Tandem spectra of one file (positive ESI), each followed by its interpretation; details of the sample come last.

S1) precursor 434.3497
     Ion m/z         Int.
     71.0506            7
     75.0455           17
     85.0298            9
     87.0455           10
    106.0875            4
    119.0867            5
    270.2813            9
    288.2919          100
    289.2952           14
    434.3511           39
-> The ion is C23H48NO6+. tR 470 s.

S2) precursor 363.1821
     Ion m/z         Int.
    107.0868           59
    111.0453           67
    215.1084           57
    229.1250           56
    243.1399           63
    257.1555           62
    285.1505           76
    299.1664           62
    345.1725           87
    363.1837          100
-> C20H27O6+; most likely C20H26O6 as [M+H]+. No structure assigned. tR 470 s.

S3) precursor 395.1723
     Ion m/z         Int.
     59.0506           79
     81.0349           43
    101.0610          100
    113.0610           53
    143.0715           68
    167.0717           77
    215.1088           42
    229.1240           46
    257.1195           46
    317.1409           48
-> C20H27O8+; most likely C20H26O8 as [M+H]+. No structure assigned. tR 473 s.

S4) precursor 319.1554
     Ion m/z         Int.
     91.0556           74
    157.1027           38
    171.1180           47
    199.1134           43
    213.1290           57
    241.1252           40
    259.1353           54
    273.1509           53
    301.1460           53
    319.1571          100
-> The ion is C18H23O5+. tR 474 s.

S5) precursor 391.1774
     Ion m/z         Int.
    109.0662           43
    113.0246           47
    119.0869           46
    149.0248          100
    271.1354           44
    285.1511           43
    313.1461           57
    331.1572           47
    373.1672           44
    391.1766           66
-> C21H27O7+; most likely C21H26O7 as [M+H]+. No structure assigned. tR 477 s.

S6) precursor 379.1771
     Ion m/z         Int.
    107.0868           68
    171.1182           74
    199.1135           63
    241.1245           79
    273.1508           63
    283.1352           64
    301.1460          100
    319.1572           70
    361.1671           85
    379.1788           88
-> C20H27O7+; most likely C20H26O7 as [M+H]+. No structure assigned. tR 478 s.

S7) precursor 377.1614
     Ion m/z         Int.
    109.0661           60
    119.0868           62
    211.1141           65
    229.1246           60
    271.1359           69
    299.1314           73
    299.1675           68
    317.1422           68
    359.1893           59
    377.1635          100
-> The ion is C20H25O7+. tR 478 s.

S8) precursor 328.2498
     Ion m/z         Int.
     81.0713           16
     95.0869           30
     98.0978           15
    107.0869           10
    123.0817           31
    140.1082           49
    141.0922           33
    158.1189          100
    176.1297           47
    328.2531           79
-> The ion is C18H34NO4+. tR 480 s.

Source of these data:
Listed for the study as a whole: Synechococcus, environmental samples
MS platform: Q Exactive
Sample metadata: method: Pos mode, MS2
Dataset: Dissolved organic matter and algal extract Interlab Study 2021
